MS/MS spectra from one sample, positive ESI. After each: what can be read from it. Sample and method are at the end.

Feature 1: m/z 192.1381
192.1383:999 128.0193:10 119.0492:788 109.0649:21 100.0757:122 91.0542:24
C12H17NO, seen as [M+H]+; assigned to DEET, CCN(CC)C(=O)c1cccc(C)c1. Class: Benzene and substituted derivatives. Confidence 0.94. RT 7.5 min.
Chance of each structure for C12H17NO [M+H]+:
  DEET, CCN(CC)C(=O)c1cccc(C)c1, p=94%
  other, p=6%
Peaks:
  100.0757 C5H10NO+ (*C(=O)N(CC)CC)
  119.0492 C8H7O+ (*C(=O)c1cccc(C)c1)
  192.1383 C12H18NO+ (precursor)

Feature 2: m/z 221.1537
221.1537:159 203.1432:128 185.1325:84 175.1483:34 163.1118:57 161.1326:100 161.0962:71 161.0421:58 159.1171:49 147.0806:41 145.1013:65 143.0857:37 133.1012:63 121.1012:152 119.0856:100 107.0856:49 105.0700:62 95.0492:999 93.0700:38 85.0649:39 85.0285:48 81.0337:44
The ion is C14H21O2+. Confidence 1.00. RT 7.6 min.
Peaks:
  81.0337 C5H5O+ loss of C9H16O
  85.0285 C4H5O2+ loss of C10H16
  95.0492 C6H7O+ loss of C8H14O
  105.0700 C8H9+ loss of C6H12O2
  107.0856 C8H11+ loss of C6H10O2
  119.0856 C9H11+ loss of C5H10O2
  121.1012 C9H13+ loss of C5H8O2
  133.1012 C10H13+ loss of C4H8O2
  145.1013 C11H13+ loss of C3H8O2
  147.0806 C10H11O+ loss of C4H10O
  159.1171 C12H15+ loss of C2H6O2
  161.0962 C11H13O+ loss of C3H8O
  161.1326 C12H17+ loss of C2H4O2
  163.1118 C11H15O+ loss of C3H6O
  185.1325 C14H17+ loss of 2 H2O
  203.1432 C14H19O+ loss of H2O
  221.1537 C14H21O2+ (precursor)

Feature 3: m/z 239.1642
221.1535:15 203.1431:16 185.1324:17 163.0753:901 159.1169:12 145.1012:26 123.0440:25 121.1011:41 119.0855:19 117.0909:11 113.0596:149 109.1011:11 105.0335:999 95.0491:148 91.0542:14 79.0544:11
The ion is C14H23O3+. Confidence 0.96. RT 7.6 min.
Peaks:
  95.0491 C6H7O+ loss of C8H16O2
  105.0335 C7H5O+ loss of C7H18O2
  113.0596 C6H9O2+ loss of C8H14O
  121.1011 C9H13+ loss of C5H10O3

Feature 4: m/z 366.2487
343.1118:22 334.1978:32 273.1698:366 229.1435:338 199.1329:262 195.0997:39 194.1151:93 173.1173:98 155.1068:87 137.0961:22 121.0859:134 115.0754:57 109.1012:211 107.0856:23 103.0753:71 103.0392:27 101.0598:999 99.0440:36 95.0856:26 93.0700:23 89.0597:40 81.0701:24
Ion C17H36NO7+, likely [M+NH4]+ of C17H32O7; structure open. Confidence 0.91. RT 7.6 min.
Peaks:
  89.0597 C4H9O2+
  101.0598 C5H9O2+
  103.0753 C5H11O2+
  109.1012 C8H13+
  115.0754 C6H11O2+
  121.0859 C5H13O3+
  155.1068 C9H15O2+
  173.1173 C9H17O3+ loss of C8H19NO4
  199.1329 C11H19O3+ loss of C6H17NO4
  273.1698 C14H25O5+ loss of C3H11NO2

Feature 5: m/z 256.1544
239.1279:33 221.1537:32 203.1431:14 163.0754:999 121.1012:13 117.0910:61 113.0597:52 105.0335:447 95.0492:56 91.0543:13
The ion is C13H22NO4+. Class: Benzene and substituted derivatives. Confidence 1.00. RT 7.6 min.
Peaks:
  95.0492 C6H7O+ loss of C7H15NO3
  105.0335 C7H5O+ loss of C6H17NO3
  113.0597 C6H9O2+ loss of C7H13NO2
  117.0910 C6H13O2+ loss of C7H9NO2
  163.0754 C10H11O2+ loss of C3H11NO2

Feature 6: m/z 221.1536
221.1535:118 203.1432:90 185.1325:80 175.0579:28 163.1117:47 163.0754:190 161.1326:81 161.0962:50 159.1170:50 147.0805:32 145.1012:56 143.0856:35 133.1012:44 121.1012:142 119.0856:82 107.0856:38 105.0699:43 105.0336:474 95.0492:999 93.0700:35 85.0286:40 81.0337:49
The ion is C14H21O2+. Confidence 1.00. RT 7.7 min.
Peaks:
  81.0337 C5H5O+ loss of C9H16O
  85.0286 C4H5O2+ loss of C10H16
  95.0492 C6H7O+ loss of C8H14O
  105.0336 C7H5O+ loss of C7H16O
  105.0699 C8H9+ loss of C6H12O2
  119.0856 C9H11+ loss of C5H10O2
  121.1012 C9H13+ loss of C5H8O2
  133.1012 C10H13+ loss of C4H8O2
  145.1012 C11H13+ loss of C3H8O2
  159.1170 C12H15+ loss of C2H6O2
  161.0962 C11H13O+ loss of C3H8O
  161.1326 C12H17+ loss of C2H4O2
  163.0754 C10H11O2+ loss of C4H10
  163.1117 C11H15O+ loss of C3H6O
  185.1325 C14H17+ loss of 2 H2O
  203.1432 C14H19O+ loss of H2O
  221.1535 C14H21O2+ (precursor)

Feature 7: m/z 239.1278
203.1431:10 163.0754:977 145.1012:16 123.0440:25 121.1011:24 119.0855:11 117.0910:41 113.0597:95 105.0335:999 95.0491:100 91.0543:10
Ion C13H19O4+, likely [M+H]+ of C13H18O4; structure open. Class: Benzene and substituted derivatives. Confidence 0.99. RT 7.7 min.
Peaks:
  95.0491 C6H7O+ loss of C7H12O3
  105.0335 C7H5O+ loss of C6H14O3
  113.0597 C6H9O2+ loss of C7H10O2
  117.0910 C6H13O2+ loss of C7H6O2
  163.0754 C10H11O2+ loss of C3H8O2

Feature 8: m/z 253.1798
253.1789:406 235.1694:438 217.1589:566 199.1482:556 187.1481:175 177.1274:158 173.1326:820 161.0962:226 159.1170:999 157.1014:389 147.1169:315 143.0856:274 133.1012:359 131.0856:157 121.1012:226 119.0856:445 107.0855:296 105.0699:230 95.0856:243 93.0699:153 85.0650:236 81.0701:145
The ion is C15H25O3+. Confidence 1.00. RT 7.7 min.
Peaks:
  81.0701 C6H9+ loss of C9H16O3
  85.0650 C5H9O+ loss of C10H16O2
  93.0699 C7H9+ loss of C8H16O3
  95.0856 C7H11+ loss of C8H14O3
  105.0699 C8H9+ loss of C7H16O3
  107.0855 C8H11+ loss of C7H14O3
  119.0856 C9H11+ loss of C6H14O3
  121.1012 C9H13+ loss of C6H12O3
  131.0856 C10H11+ loss of C5H14O3
  133.1012 C10H13+ loss of C5H12O3
  147.1169 C11H15+ loss of C4H10O3
  157.1014 C12H13+ loss of C3H12O3
  159.1170 C12H15+ loss of C3H10O3
  173.1326 C13H17+ loss of C2H8O3
  177.1274 C12H17O+ loss of C3H8O2
  187.1481 C14H19+ loss of CH6O3
  199.1482 C15H19+ loss of 3 H2O
  217.1589 C15H21O+ loss of 2 H2O
  235.1694 C15H23O2+ loss of H2O
  253.1789 C15H25O3+ (precursor)

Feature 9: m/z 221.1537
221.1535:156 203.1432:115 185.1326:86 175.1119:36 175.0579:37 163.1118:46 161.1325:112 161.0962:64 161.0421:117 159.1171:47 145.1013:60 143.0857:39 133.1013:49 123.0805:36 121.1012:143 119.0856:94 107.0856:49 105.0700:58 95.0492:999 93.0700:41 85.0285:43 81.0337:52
The ion is C14H21O2+. Confidence 1.00. RT 7.8 min.
Peaks:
  81.0337 C5H5O+ loss of C9H16O
  85.0285 C4H5O2+ loss of C10H16
  93.0700 C7H9+ loss of C7H12O2
  95.0492 C6H7O+ loss of C8H14O
  105.0700 C8H9+ loss of C6H12O2
  107.0856 C8H11+ loss of C6H10O2
  119.0856 C9H11+ loss of C5H10O2
  121.1012 C9H13+ loss of C5H8O2
  133.1013 C10H13+ loss of C4H8O2
  145.1013 C11H13+ loss of C3H8O2
  159.1171 C12H15+ loss of C2H6O2
  161.0962 C11H13O+ loss of C3H8O
  161.1325 C12H17+ loss of C2H4O2
  163.1118 C11H15O+ loss of C3H6O
  185.1326 C14H17+ loss of 2 H2O
  203.1432 C14H19O+ loss of H2O
  221.1535 C14H21O2+ (precursor)

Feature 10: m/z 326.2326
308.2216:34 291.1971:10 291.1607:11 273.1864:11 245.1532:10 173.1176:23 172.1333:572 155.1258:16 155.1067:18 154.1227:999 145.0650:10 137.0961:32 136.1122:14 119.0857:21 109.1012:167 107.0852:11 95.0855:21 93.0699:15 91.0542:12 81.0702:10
The ion is C18H32NO4+. Confidence 1.00. RT 7.8 min.
Peaks:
  109.1012 C8H13+
  154.1227 C9H16NO+ loss of C9H16O3
  172.1333 C9H18NO2+ loss of C9H14O2

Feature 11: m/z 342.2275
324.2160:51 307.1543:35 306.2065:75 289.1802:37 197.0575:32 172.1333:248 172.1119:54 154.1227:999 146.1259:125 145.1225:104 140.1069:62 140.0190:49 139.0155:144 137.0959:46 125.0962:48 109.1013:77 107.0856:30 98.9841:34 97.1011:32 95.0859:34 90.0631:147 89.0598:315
Ion C18H32NO5+, likely [M+H]+ of C18H31NO5; structure open. Confidence 0.96. RT 7.8 min.
Peaks:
  109.1013 C8H13+
  125.0962 C8H13O+
  137.0959 C9H13O+
  140.1069 C8H14NO+
  145.1225 C8H17O2+ loss of C10H15NO3
  154.1227 C9H16NO+ loss of C9H16O4
  172.1119 C12H14N+ loss of C6H18O5
  172.1333 C9H18NO2+ loss of C9H14O3
  306.2065 C18H28NO3+ loss of 2 H2O

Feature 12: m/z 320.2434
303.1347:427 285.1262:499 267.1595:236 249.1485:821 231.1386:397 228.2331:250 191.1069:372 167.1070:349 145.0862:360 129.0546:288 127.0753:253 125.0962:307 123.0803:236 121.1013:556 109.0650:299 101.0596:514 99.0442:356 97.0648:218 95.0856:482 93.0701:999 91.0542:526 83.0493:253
The ion is C16H34NO5+. Another ion of the same compound would help confirm this. Confidence 0.90. RT 7.8 min.
Peaks:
  83.0493 C5H7O+
  91.0542 C7H7+
  93.0701 C7H9+
  95.0856 C7H11+
  97.0648 C6H9O+
  99.0442 C5H7O2+
  101.0596 C5H9O2+
  109.0650 C7H9O+
  121.1013 C9H13+ loss of C7H21NO5
  123.0803 C8H11O+ loss of C8H23NO4
  125.0962 C8H13O+ loss of C8H21NO4
  127.0753 C7H11O2+ loss of C9H23NO3
  129.0546 C6H9O3+ loss of C10H25NO2
  145.0862 C7H13O3+ loss of C9H21NO2
  167.1070 C10H15O2+ loss of C6H19NO3
  228.2331 C14H30NO+ loss of C2H4O4

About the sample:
Source given for the study: environmental samples
Instrument: Q Exactive
Study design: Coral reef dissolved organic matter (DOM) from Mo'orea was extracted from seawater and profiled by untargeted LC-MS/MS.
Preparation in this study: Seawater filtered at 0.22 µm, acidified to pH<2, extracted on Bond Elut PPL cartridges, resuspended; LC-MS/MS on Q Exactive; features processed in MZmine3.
Setting: coral reef, Mo'orea
Material: seawater DOM (PPL extract)
Method: Q Exactive LC-MS/MS, PPL extract
Title: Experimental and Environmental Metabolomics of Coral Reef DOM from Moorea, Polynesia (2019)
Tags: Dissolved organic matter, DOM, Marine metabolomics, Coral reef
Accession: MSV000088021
